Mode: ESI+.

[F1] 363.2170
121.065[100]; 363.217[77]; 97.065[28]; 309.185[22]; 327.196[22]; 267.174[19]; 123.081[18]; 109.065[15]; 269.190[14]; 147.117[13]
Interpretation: C21H30O5, seen as [M+H]+. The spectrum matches Hydrocortisone, C12CCC(O)(C(=O)CO)C1(C)CC(O)C1C2CCC2=CC(=O)CCC21C (MSI level 2). Compound class: Steroids and steroid derivatives. It comes off at 3.4 min.
Peak formulas, by exact mass: 97.065: C6H9O+; 109.065: C7H9O+; 121.065: C8H9O+; 123.081: C8H11O+; 147.117: C11H15+; 267.174: C19H23O+; 269.190: C19H25O+; 309.185: C21H25O2+; 327.196: C21H27O3+; 363.217: C21H31O5+ (precursor)

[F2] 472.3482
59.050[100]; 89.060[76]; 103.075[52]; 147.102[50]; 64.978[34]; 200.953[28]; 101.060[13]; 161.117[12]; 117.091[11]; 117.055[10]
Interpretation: Likely formula C22H46O9 ([M+NH4]+, ion C22H50NO9+). Likely class: Organooxygen compounds. (p = 0.91). It comes off at 3.5 min.
Peak formulas, by exact mass: 59.050: C3H7O+; 89.060: C4H9O2+; 101.060: C5H9O2+; 103.075: C5H11O2+; 117.055: C5H9O3+; 117.091: C6H13O2+; 147.102: C7H15O3+; 161.117: C8H17O3+

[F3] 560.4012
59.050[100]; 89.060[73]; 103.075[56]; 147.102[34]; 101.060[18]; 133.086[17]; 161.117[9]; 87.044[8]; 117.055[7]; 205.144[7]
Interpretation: Likely formula C26H54O11 ([M+NH4]+, ion C26H58NO11+). Likely class: Organooxygen compounds. (p = 0.95). It comes off at 3.5 min.
Peak formulas, by exact mass: 59.050: C3H7O+; 87.044: C4H7O2+; 89.060: C4H9O2+; 101.060: C5H9O2+; 103.075: C5H11O2+; 117.055: C5H9O3+; 133.086: C6H13O3+; 147.102: C7H15O3+; 161.117: C8H17O3+; 205.144: C10H21O4+

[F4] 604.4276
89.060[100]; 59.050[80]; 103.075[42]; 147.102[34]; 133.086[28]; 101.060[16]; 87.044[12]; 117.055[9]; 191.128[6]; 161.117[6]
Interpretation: Likely formula C28H58O12 ([M+NH4]+, ion C28H62NO12+). Likely class: Organooxygen compounds. (p = 0.94). It comes off at 3.5 min.
Peak formulas, by exact mass: 59.050: C3H7O+; 87.044: C4H7O2+; 89.060: C4H9O2+; 101.060: C5H9O2+; 103.075: C5H11O2+; 117.055: C5H9O3+; 133.086: C6H13O3+; 147.102: C7H15O3+; 161.117: C8H17O3+; 191.128: C9H19O4+

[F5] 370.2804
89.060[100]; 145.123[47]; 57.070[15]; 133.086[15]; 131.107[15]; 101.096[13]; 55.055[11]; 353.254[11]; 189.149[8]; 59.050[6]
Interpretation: Likely formula C17H36O7 ([M+NH4]+, ion C17H40NO7+). Likely class: Organooxygen compounds. (p = 0.99). It comes off at 3.5 min.
Possible structures for C17H36O7 [M+NH4]+ (probability): CCCCOCCOCCOCCCOCCOCCOCCO (in silico), p=0.12; CCCCOCCOCCOCCOCCCOCCOCCO (in silico), p=0.05; CCCCCOCCOCCOCCOCCOCCOCCO, p=0.03; not listed, p=0.80
Peak formulas, by exact mass: 55.055: C4H7+; 57.070: C4H9+; 59.050: C3H7O+; 89.060: C4H9O2+; 101.096: C6H13O+; 131.107: C7H15O2+; 133.086: C6H13O3+; 145.123: C8H17O2+; 189.149: C10H21O3+; 353.254: C17H37O7+

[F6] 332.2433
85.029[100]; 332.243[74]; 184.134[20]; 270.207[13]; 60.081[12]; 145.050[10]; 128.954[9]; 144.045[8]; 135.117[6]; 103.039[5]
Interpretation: acylcarnitine; CAR 10:0;O; C17H33NO5; [M+H]+. It comes off at 3.5 min.
Peak formulas, by exact mass: 60.081: C3H10N+; 85.029: C4H5O2+; 103.039: C4H7O3+; 135.117: C10H15+; 145.050: C6H9O4+; 184.134: C10H18NO2+; 270.207: C15H28NO3+; 332.243: C17H34NO5+ (precursor)

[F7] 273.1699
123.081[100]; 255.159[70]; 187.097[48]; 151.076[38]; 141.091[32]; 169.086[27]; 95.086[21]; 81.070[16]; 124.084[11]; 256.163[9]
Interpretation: Ion formula C14H25O5+; adduct and structure open. (p = 0.99). It comes off at 3.6 min.
Peak formulas, by exact mass: 81.070: C6H9+; 95.086: C7H11+; 123.081: C8H11O+; 141.091: C8H13O2+; 169.086: C9H13O3+; 187.097: C9H15O4+; 255.159: C14H23O4+

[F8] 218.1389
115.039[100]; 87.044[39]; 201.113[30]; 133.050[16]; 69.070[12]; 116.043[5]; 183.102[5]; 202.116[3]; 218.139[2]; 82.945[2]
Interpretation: Ion formula C10H20NO4+; adduct and structure open. (p = 1.00). It comes off at 3.6 min.
Peak formulas, by exact mass: 69.070: C5H9+; 87.044: C4H7O2+; 115.039: C5H7O3+; 133.050: C5H9O4+; 183.102: C10H15O3+; 201.113: C10H17O4+; 218.139: C10H20NO4+ (precursor)

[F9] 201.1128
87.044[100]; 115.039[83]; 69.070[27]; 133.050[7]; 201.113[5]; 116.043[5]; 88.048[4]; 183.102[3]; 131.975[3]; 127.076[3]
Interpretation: Ion formula C10H17O4+; adduct and structure open. (p = 0.99). It comes off at 3.6 min.
Possible structures for C10H16O4 [M+H]+ (probability): 1,7-dioxacyclododecane-2,6-dione, O=C1CCCC(=O)OCCCCCO1, p=0.18; 2,2-diethyl-1,3-dioxocane-4,8-dione, CCC1(CC)OC(=O)CCCC(=O)O1, p=0.04; not listed, p=0.78
Peak formulas, by exact mass: 69.070: C5H9+; 87.044: C4H7O2+; 115.039: C5H7O3+; 133.050: C5H9O4+; 201.113: C10H17O4+ (precursor)

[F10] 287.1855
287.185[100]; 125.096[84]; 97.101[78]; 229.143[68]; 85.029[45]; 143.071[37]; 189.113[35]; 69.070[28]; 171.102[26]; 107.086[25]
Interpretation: Best ion formula, uncertain: C15H27O5+. (p = 0.76). It comes off at 3.6 min.
Peak formulas, by exact mass: 69.070: C5H9+; 85.029: C4H5O2+; 97.101: C7H13+; 107.086: C8H11+; 125.096: C8H13O+; 143.071: C7H11O3+; 171.102: C9H15O3+; 189.113: C9H17O4+; 229.143: C12H21O4+; 287.185: C15H27O5+ (precursor)

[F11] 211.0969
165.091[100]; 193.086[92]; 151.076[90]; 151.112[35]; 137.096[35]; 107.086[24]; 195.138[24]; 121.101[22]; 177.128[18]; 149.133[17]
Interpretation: Likely formula C11H14O4 ([M+H]+, ion C11H15O4+). (p = 0.95). It comes off at 3.6 min.
Possible structures for C11H14O4 [M+H]+ (probability): 3-(3,5-dimethoxyphenyl)propanoic acid, COc1cc(CCC(=O)O)cc(OC)c1, p=0.19; not listed, p=0.81
Peak formulas, by exact mass: 107.086: C8H11+; 121.101: C9H13+; 137.096: C9H13O+; 151.076: C9H11O2+; 165.091: C10H13O2+; 193.086: C11H13O3+

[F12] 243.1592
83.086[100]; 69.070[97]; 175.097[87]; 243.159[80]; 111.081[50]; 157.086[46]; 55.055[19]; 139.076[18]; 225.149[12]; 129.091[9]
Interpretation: Ion formula C13H23O4+; adduct and structure open. (p = 0.99). It comes off at 3.6 min.
Peak formulas, by exact mass: 55.055: C4H7+; 69.070: C5H9+; 83.086: C6H11+; 111.081: C7H11O+; 129.091: C7H13O2+; 139.076: C8H11O2+; 157.086: C8H13O3+; 175.097: C8H15O4+; 225.149: C13H21O3+; 243.159: C13H23O4+ (precursor)

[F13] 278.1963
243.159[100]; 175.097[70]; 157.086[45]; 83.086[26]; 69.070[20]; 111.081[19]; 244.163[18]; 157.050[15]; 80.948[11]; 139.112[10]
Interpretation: Likely formula C13H24O5 ([M+NH4]+, ion C13H28NO5+). Likely class: Hydroxy acids and derivatives. (p = 0.97). It comes off at 3.6 min.
Possible structures for C13H24O5 [M+NH4]+ (probability): CC(C)(CO)COC(=O)CCCCCCC(=O)O (in silico), p=0.17; 8-(5-hydroxypentoxy)-8-oxooctanoic acid, O=C(O)CCCCCCC(=O)OCCCCCO, p=0.08; not listed, p=0.75
Peak formulas, by exact mass: 69.070: C5H9+; 83.086: C6H11+; 111.081: C7H11O+; 139.112: C9H15O+; 175.097: C8H15O4+; 243.159: C13H23O4+

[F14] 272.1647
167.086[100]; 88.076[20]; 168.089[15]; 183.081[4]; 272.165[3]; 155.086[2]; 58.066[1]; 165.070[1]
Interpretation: C17H21NO2, seen as [M+H]+. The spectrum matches Diphenhydramine-N-oxide, C[N+](C)([O-])CCOC(c1ccccc1)c1ccccc1 (MSI level 2). It comes off at 3.6 min.
Peak formulas, by exact mass: 58.066: C3H8N+ dimethyliminium; 88.076: C4H10NO+ (*CC[N+](C)(C)[O-]); 155.086: C12H11+; 167.086: C13H11+ (*C(c1ccccc1)c1ccccc1); 272.165: C17H22NO2+ (precursor)

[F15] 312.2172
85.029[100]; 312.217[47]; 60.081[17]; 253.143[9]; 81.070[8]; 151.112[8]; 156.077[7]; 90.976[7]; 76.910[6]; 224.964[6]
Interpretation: [M+H]+ of CAR 10:2, C17H29NO4 (rule-based lipid annotation). It comes off at 3.6 min.
Peak formulas, by exact mass: 60.081: C3H10N+; 81.070: C6H9+; 85.029: C4H5O2+; 151.112: C10H15O+; 253.143: C14H21O4+; 312.217: C17H30NO4+ (precursor)

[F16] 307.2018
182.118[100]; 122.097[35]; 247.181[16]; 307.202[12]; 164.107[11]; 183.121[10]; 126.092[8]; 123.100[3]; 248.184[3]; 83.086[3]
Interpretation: Best ion formula, uncertain: C17H27N2O3+. (p = 0.51). It comes off at 3.6 min.
Peak formulas, by exact mass: 122.097: C8H12N+; 126.092: C7H12NO+; 164.107: C10H14NO+; 182.118: C10H16NO2+; 247.181: C15H23N2O+; 307.202: C17H27N2O3+ (precursor)

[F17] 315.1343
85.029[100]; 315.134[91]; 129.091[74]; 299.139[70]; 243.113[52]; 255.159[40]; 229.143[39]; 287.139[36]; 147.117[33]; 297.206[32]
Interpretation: Best ion formula, uncertain: C17H19N2O4+. (p = 0.70). It comes off at 3.7 min.
Peak formulas, by exact mass: 85.029: C4H5O2+; 129.091: C7H13O2+; 147.117: C11H15+; 243.113: C14H15N2O2+; 287.139: C16H19N2O3+; 315.134: C17H19N2O4+ (precursor)

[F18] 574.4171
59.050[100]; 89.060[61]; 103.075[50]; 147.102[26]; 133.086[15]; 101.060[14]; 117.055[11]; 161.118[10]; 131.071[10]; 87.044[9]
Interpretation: Likely formula C27H56O11 ([M+NH4]+, ion C27H60NO11+). Likely class: Organooxygen compounds. (p = 0.94). It comes off at 3.7 min.
Peak formulas, by exact mass: 59.050: C3H7O+; 87.044: C4H7O2+; 89.060: C4H9O2+; 101.060: C5H9O2+; 103.075: C5H11O2+; 117.055: C5H9O3+; 131.071: C6H11O3+; 133.086: C6H13O3+; 147.102: C7H15O3+; 161.118: C8H17O3+

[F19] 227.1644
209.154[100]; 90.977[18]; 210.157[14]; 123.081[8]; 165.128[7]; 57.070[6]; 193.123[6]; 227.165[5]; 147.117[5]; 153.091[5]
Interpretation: Ion formula C13H23O3+; adduct and structure open. (p = 1.00). It comes off at 3.7 min.
Peak formulas, by exact mass: 57.070: C4H9+; 123.081: C8H11O+; 147.117: C11H15+; 153.091: C9H13O2+; 165.128: C11H17O+; 193.123: C12H17O2+; 209.154: C13H21O2+; 227.165: C13H23O3+ (precursor)

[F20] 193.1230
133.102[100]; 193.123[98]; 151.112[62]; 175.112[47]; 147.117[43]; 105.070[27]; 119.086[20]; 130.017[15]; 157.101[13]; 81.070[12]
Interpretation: Ion formula C12H17O2+; adduct and structure open. (p = 1.00). It comes off at 3.7 min.
Peak formulas, by exact mass: 81.070: C6H9+; 105.070: C8H9+; 119.086: C9H11+; 133.102: C10H13+; 147.117: C11H15+; 151.112: C10H15O+; 157.101: C12H13+; 175.112: C12H15O+; 193.123: C12H17O2+ (precursor)

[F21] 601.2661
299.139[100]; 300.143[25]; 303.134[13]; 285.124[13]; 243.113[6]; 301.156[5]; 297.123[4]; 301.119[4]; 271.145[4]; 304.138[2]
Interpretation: Ion formula C33H37N4O7+; adduct and structure open. Likely class: Tetrapyrroles and derivatives. (p = 0.95). It comes off at 3.8 min.
Peak formulas, by exact mass: 243.113: C14H15N2O2+; 285.124: C16H17N2O3+; 297.123: C17H17N2O3+; 299.139: C17H19N2O3+; 301.156: C17H21N2O3+; 303.134: C16H19N2O4+

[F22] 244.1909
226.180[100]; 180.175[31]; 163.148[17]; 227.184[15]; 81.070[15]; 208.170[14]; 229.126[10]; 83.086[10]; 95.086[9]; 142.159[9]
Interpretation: Likely formula C13H25NO3 ([M+H]+, ion C13H26NO3+). Likely class: Fatty Acyls. (p = 0.97). It comes off at 3.8 min.
Possible structures for C13H25NO3 [M+H]+ (probability): 13-amino-13-oxotridecanoic acid, NC(=O)CCCCCCCCCCCC(=O)O (in silico), p=0.21; not listed, p=0.79
Peak formulas, by exact mass: 81.070: C6H9+; 83.086: C6H11+; 95.086: C7H11+; 142.159: C9H20N+; 163.148: C12H19+; 180.175: C12H22N+; 208.170: C13H22NO+; 226.180: C13H24NO2+

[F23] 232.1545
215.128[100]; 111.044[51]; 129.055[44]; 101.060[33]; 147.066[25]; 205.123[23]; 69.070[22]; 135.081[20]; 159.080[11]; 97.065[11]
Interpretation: Ion formula C11H22NO4+; adduct and structure open. (p = 1.00). It comes off at 3.8 min.
Peak formulas, by exact mass: 69.070: C5H9+; 97.065: C6H9O+; 101.060: C5H9O2+; 111.044: C6H7O2+; 129.055: C6H9O3+; 135.081: C9H11O+; 147.066: C6H11O4+; 215.128: C11H19O4+

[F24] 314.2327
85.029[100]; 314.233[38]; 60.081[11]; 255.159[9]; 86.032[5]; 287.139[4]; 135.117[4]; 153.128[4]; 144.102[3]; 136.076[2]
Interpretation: acylcarnitine; CAR 10:1; C17H31NO4; [M+H]+. It comes off at 3.9 min.
Peak formulas, by exact mass: 60.081: C3H10N+; 85.029: C4H5O2+; 135.117: C10H15+; 255.159: C14H23O4+; 314.233: C17H32NO4+ (precursor)

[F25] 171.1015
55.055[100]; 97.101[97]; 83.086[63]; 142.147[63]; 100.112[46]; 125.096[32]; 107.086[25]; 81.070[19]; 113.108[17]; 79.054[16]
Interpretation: Ion formula C9H15O3+; adduct and structure open. (p = 1.00). It comes off at 3.9 min.
Peak formulas, by exact mass: 55.055: C4H7+; 79.054: C6H7+; 81.070: C6H9+; 83.086: C6H11+; 97.101: C7H13+; 107.086: C8H11+; 125.096: C8H13O+

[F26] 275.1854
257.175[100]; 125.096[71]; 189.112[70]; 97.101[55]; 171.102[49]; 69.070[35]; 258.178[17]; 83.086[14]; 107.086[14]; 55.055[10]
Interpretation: Likely formula C14H26O5 ([M+H]+, ion C14H27O5+). Likely class: Hydroxy acids and derivatives. (p = 0.99). It comes off at 3.9 min.
Possible structures for C14H26O5 [M+H]+ (probability): neopentyl glycol azelate, CC(C)(CO)COC(=O)CCCCCCCC(=O)O, p=0.30; 9-(5-hydroxypentoxy)-9-oxononanoic acid, O=C(O)CCCCCCCC(=O)OCCCCCO, p=0.09; not listed, p=0.61
Peak formulas, by exact mass: 55.055: C4H7+; 69.070: C5H9+; 83.086: C6H11+; 97.101: C7H13+; 107.086: C8H11+; 125.096: C8H13O+; 171.102: C9H15O3+; 189.112: C9H17O4+; 257.175: C14H25O4+

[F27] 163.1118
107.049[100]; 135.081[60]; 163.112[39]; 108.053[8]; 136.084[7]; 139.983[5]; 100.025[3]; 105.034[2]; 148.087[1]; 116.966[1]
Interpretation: Ion formula C11H15O+; adduct and structure open. (p = 1.00). It comes off at 3.9 min.
Possible structures for C11H16O2 [M+H-H2O]+ (probability): 1-(4-ethoxyphenyl)propan-1-ol, CCOc1ccc(C(O)CC)cc1, p=0.18; not listed, p=0.82
Peak formulas, by exact mass: 107.049: C7H7O+; 135.081: C9H11O+; 163.112: C11H15O+ (precursor)

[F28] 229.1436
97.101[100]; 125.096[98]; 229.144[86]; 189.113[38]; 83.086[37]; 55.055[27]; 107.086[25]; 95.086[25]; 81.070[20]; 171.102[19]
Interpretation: Ion formula C12H21O4+; adduct and structure open. (p = 0.99). It comes off at 4.0 min.
Peak formulas, by exact mass: 55.055: C4H7+; 81.070: C6H9+; 83.086: C6H11+; 95.086: C7H11+; 97.101: C7H13+; 107.086: C8H11+; 125.096: C8H13O+; 171.102: C9H15O3+; 189.113: C9H17O4+; 229.144: C12H21O4+ (precursor)

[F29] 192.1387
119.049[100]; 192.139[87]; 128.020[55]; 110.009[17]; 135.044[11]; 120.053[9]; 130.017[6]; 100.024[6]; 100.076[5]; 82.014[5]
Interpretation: Ion formula C12H18NO+; adduct and structure open. Likely class: Benzene and substituted derivatives. (p = 1.00). It comes off at 4.0 min.
Peak formulas, by exact mass: 100.076: C5H10NO+; 119.049: C8H7O+; 192.139: C12H18NO+ (precursor)

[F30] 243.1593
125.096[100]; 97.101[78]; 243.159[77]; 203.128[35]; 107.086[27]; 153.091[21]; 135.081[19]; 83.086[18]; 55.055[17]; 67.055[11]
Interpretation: Ion formula C13H23O4+; adduct and structure open. (p = 1.00). It comes off at 4.0 min.
Peak formulas, by exact mass: 55.055: C4H7+; 67.055: C5H7+; 83.086: C6H11+; 97.101: C7H13+; 107.086: C8H11+; 125.096: C8H13O+; 153.091: C9H13O2+; 203.128: C10H19O4+; 243.159: C13H23O4+ (precursor)

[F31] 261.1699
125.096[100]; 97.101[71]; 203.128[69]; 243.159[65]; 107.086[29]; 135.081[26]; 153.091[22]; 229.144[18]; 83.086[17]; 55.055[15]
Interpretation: Likely formula C13H24O5 ([M+H]+, ion C13H25O5+). Likely class: Fatty Acyls. (p = 1.00). It comes off at 4.0 min.
Possible structures for C13H24O5 [M+H]+ (probability): 9-O-(3-hydroxypropyl) 1-O-methyl nonanedioate, COC(=O)CCCCCCCC(=O)OCCCO (in silico), p=0.15; 9-(4-hydroxybutoxy)-9-oxononanoic acid, O=C(O)CCCCCCCC(=O)OCCCCO, p=0.04; not listed, p=0.81
Peak formulas, by exact mass: 55.055: C4H7+; 83.086: C6H11+; 97.101: C7H13+; 107.086: C8H11+; 125.096: C8H13O+; 135.081: C9H11O+; 203.128: C10H19O4+; 229.144: C12H21O4+; 243.159: C13H23O4+

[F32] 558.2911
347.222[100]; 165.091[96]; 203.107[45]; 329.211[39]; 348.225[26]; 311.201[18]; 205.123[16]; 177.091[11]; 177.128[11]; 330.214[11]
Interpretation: Likely formula C27H40O11 ([M+NH4]+, ion C27H44NO11+). (p = 0.98). It comes off at 4.0 min.
Peak formulas, by exact mass: 165.091: C10H13O2+; 177.091: C11H13O2+; 177.128: C12H17O+; 203.107: C13H15O2+; 205.123: C13H17O2+; 329.211: C21H29O3+; 347.222: C21H31O4+

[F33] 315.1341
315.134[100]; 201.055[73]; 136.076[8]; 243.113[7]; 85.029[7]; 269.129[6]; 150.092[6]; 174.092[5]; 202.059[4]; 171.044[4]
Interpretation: Likely formula C17H18N2O4 ([M+H]+, ion C17H19N2O4+). (p = 0.78). It comes off at 4.0 min.
Peak formulas, by exact mass: 85.029: C4H5O2+; 136.076: C8H10NO+; 150.092: C9H12NO+; 171.044: C11H7O2+; 174.092: C11H12NO+; 201.055: C12H9O3+; 243.113: C14H15N2O2+; 269.129: C16H17N2O2+; 315.134: C17H19N2O4+ (precursor)

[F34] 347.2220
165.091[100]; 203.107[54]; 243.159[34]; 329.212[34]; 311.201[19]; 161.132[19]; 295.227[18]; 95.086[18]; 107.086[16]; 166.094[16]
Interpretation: Ion formula C21H31O4+; adduct and structure open. (p = 1.00). It comes off at 4.0 min.
Peak formulas, by exact mass: 95.086: C7H11+; 107.086: C8H11+; 161.132: C12H17+; 165.091: C10H13O2+; 203.107: C13H15O2+; 243.159: C13H23O4+; 311.201: C21H27O2+; 329.212: C21H29O3+

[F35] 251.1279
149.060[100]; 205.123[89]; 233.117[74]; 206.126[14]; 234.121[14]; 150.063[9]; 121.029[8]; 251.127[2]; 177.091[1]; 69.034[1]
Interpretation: Likely formula C14H18O4 ([M+H]+, ion C14H19O4+). Likely class: Organooxygen compounds. (p = 0.99). It comes off at 4.1 min.
Possible structures for C14H18O4 [M+H]+ (probability): 5-(4-ethoxyphenyl)-3-methyl-5-oxopentanoic acid, CCOc1ccc(C(=O)CC(C)CC(=O)O)cc1, p=0.22; 6-(4-ethoxyphenyl)-6-oxohexanoic acid, CCOc1ccc(C(=O)CCCCC(=O)O)cc1, p=0.17; not listed, p=0.61
Peak formulas, by exact mass: 121.029: C7H5O2+; 149.060: C9H9O2+; 205.123: C13H17O2+; 233.117: C14H17O3+; 251.127: C14H19O4+ (precursor)

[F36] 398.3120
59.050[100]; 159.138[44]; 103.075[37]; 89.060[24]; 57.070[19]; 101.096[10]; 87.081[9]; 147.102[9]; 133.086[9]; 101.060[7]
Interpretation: Likely formula C19H40O7 ([M+NH4]+, ion C19H44NO7+). Likely class: Organooxygen compounds. (p = 0.97). It comes off at 4.1 min.
Possible structures for C19H40O7 [M+NH4]+ (probability): CCCCOCCOCCOCCOCCOCCOCCOCCC, p=0.11; not listed, p=0.89
Peak formulas, by exact mass: 57.070: C4H9+; 59.050: C3H7O+; 87.081: C5H11O+; 89.060: C4H9O2+; 101.060: C5H9O2+; 101.096: C6H13O+; 103.075: C5H11O2+; 133.086: C6H13O3+; 147.102: C7H15O3+; 159.138: C9H19O2+

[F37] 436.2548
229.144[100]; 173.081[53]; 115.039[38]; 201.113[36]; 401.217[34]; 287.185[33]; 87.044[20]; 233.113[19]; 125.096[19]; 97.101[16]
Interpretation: Likely formula C20H34O9 ([M+NH4]+, ion C20H38NO9+). (p = 0.96). It comes off at 4.1 min.
Possible structures for C20H34O9 [M+NH4]+ (probability): O=C(O)CCCCCCCC(=O)OCCCOCCCOC(=O)CCCC(=O)O (in silico), p=0.09; CC(COCC(C)OC(=O)CCCC(=O)O)OC(=O)CCCCCCCC(=O)O (in silico), p=0.03; not listed, p=0.88
Peak formulas, by exact mass: 87.044: C4H7O2+; 97.101: C7H13+; 115.039: C5H7O3+; 125.096: C8H13O+; 173.081: C8H13O4+; 201.113: C10H17O4+; 229.144: C12H21O4+; 287.185: C15H27O5+; 401.217: C20H33O8+

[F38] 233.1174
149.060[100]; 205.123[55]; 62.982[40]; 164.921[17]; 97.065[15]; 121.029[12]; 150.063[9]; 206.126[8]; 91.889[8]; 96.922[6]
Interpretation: Ion formula C14H17O3+; adduct and structure open. Likely class: Organooxygen compounds. (p = 1.00). It comes off at 4.1 min.
Peak formulas, by exact mass: 97.065: C6H9O+; 121.029: C7H5O2+; 149.060: C9H9O2+; 205.123: C13H17O2+

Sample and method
Species: Homo sapiens
Mass spectrometer: Q Exactive
Study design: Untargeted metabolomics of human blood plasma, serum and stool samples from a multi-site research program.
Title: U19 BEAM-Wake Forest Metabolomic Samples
Tags: Serum, Plasma, Fecal
Accession: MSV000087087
